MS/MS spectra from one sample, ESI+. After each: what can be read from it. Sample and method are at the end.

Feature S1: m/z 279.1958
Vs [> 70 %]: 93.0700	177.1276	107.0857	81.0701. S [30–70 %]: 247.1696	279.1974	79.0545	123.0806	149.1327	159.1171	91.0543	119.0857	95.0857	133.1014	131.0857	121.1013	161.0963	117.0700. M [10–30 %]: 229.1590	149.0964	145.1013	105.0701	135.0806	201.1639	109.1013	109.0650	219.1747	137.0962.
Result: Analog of 8-[3-oxo-2-[(E)-pent-2-enyl]cyclopenten-1-yl]octanoic acid (CCC=CCC1=C(CCCCCCCC(=O)O)CCC1=O); mass difference -14.0157, -CH2. That gives C17H26O3 ([M+H]+). The scaffold is a hypothesis. Retention 618 s.
Peak assignments: m/z 279.1974 C17H27O3+ (precursor); m/z 177.1276 C12H17O+; m/z 161.0963 C11H13O+; m/z 159.1171 C12H15+; m/z 149.1327 C11H17+; m/z 149.0964 C10H13O+; m/z 145.1013 C11H13+; m/z 137.0962 C9H13O+; m/z 135.0806 C9H11O+; m/z 133.1014 C10H13+; m/z 131.0857 C10H11+; m/z 123.0806 C8H11O+; m/z 121.1013 C9H13+; m/z 119.0857 C9H11+; m/z 117.0700 C9H9+; m/z 109.1013 C8H13+; m/z 109.0650 C7H9O+; m/z 107.0857 C8H11+; m/z 105.0701 C8H9+; m/z 95.0857 C7H11+; m/z 93.0700 C7H9+; m/z 91.0543 C7H7+; m/z 81.0701 C6H9+; m/z 79.0545 C6H7+

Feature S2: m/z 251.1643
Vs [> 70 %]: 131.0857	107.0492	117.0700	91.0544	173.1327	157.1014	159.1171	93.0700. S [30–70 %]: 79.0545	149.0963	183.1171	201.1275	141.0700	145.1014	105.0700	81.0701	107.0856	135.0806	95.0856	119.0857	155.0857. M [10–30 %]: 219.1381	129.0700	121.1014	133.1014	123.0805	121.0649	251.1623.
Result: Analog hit: 8-[3-oxo-2-[(E)-pent-2-enyl]cyclopenten-1-yl]octanoic acid | CCC=CCC1=C(CCCCCCCC(=O)O)CCC1=O | [M+H]+ | delta -42.0470 | -C3H6. That gives C15H22O3 ([M+H]+). The formula is firmer than the structure. Retention 600 s.
Peak assignments: m/z 251.1623 C15H23O3+ (precursor); m/z 219.1381 C14H19O2+ (CH4O lost); m/z 201.1275 C14H17O+ (CH6O2 lost); m/z 183.1171 C14H15+ (CH8O3 lost); m/z 173.1327 C13H17+ (C2H6O3 lost); m/z 159.1171 C12H15+ (C3H8O3 lost); m/z 157.1014 C12H13+ (C3H10O3 lost); m/z 155.0857 C12H11+ (C3H12O3 lost); m/z 149.0963 C10H13O+; m/z 145.1014 C11H13+; m/z 135.0806 C9H11O+; m/z 133.1014 C10H13+; m/z 131.0857 C10H11+; m/z 129.0700 C10H9+; m/z 123.0805 C8H11O+; m/z 121.1014 C9H13+; m/z 121.0649 C8H9O+; m/z 119.0857 C9H11+; m/z 117.0700 C9H9+; m/z 107.0856 C8H11+; m/z 107.0492 C7H7O+; m/z 105.0700 C8H9+; m/z 95.0856 C7H11+; m/z 93.0700 C7H9+; m/z 91.0544 C7H7+; m/z 81.0701 C6H9+; m/z 79.0545 C6H7+

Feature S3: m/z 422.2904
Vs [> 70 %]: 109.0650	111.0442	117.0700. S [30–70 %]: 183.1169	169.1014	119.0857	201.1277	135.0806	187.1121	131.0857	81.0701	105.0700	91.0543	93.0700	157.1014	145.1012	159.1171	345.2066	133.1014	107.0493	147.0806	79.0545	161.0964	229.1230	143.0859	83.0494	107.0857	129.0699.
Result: Ion formula C24H40NO5+; adduct and structure open. Retention 613 s.
Peak assignments: m/z 345.2066 C21H29O4+ (C3H11NO lost); m/z 229.1230 C15H17O2+; m/z 201.1277 C14H17O+; m/z 187.1121 C13H15O+; m/z 183.1169 C14H15+; m/z 169.1014 C13H13+; m/z 161.0964 C11H13O+; m/z 159.1171 C12H15+; m/z 157.1014 C12H13+; m/z 147.0806 C10H11O+; m/z 145.1012 C11H13+; m/z 143.0859 C11H11+; m/z 135.0806 C9H11O+; m/z 133.1014 C10H13+; m/z 131.0857 C10H11+; m/z 129.0699 C10H9+; m/z 119.0857 C9H11+; m/z 117.0700 C9H9+; m/z 111.0442 C6H7O2+; m/z 109.0650 C7H9O+; m/z 107.0857 C8H11+; m/z 107.0493 C7H7O+; m/z 105.0700 C8H9+; m/z 93.0700 C7H9+; m/z 91.0543 C7H7+; m/z 83.0494 C5H7O+; m/z 81.0701 C6H9+; m/z 79.0545 C6H7+

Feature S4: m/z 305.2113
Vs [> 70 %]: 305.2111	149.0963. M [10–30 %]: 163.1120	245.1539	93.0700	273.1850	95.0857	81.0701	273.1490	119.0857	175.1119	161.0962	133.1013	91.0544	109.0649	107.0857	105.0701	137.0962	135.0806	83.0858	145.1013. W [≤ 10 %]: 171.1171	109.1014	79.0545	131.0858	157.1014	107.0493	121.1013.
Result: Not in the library, but it fragments like Norethandrolone (CCC1(O)CCC2C3CCC4=CC(=O)CCC4C3CCC21C) offset by +1.9793 = +O -CH2. That gives C19H28O3 ([M+H]+). The formula is firmer than the structure. Retention 607 s.
Peak assignments: m/z 305.2111 C19H29O3+ (precursor); m/z 175.1119 C12H15O+; m/z 171.1171 C13H15+; m/z 163.1120 C11H15O+; m/z 161.0962 C11H13O+; m/z 157.1014 C12H13+; m/z 149.0963 C10H13O+; m/z 145.1013 C11H13+; m/z 137.0962 C9H13O+; m/z 135.0806 C9H11O+; m/z 133.1013 C10H13+; m/z 131.0858 C10H11+; m/z 121.1013 C9H13+; m/z 119.0857 C9H11+; m/z 109.1014 C8H13+; m/z 109.0649 C7H9O+; m/z 107.0857 C8H11+; m/z 107.0493 C7H7O+; m/z 105.0701 C8H9+; m/z 95.0857 C7H11+; m/z 93.0700 C7H9+; m/z 91.0544 C7H7+; m/z 81.0701 C6H9+; m/z 79.0545 C6H7+

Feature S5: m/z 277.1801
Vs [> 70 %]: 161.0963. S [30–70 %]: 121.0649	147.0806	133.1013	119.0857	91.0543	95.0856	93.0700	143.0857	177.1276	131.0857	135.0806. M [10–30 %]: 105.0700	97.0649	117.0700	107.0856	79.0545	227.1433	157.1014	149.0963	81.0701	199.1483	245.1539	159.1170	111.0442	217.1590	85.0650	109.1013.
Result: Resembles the [M+H]+ spectrum of 11-Ketotestosterone (CC12CCC(=O)C=C1CCC1C2C(=O)CC2(C)C(O)CCC12, m/z 303.1955); the precursor differs by -C2H2. Formula C17H24O3, [M+H]+. The scaffold is a hypothesis. Retention 605 s.
Peak assignments: m/z 227.1433 C16H19O+ (CH6O2 lost); m/z 199.1483 C15H19+ (C2H6O3 lost); m/z 161.0963 C11H13O+; m/z 159.1170 C12H15+; m/z 157.1014 C12H13+; m/z 149.0963 C10H13O+; m/z 147.0806 C10H11O+; m/z 143.0857 C11H11+; m/z 135.0806 C9H11O+; m/z 133.1013 C10H13+; m/z 131.0857 C10H11+; m/z 121.0649 C8H9O+; m/z 119.0857 C9H11+; m/z 117.0700 C9H9+; m/z 107.0856 C8H11+; m/z 105.0700 C8H9+; m/z 97.0649 C6H9O+; m/z 95.0856 C7H11+; m/z 93.0700 C7H9+; m/z 91.0543 C7H7+; m/z 81.0701 C6H9+; m/z 79.0545 C6H7+

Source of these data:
Source given for the study: Ocean Environmental Samples
Acquired on: Q Exactive
Method: Q Exactive
Dataset: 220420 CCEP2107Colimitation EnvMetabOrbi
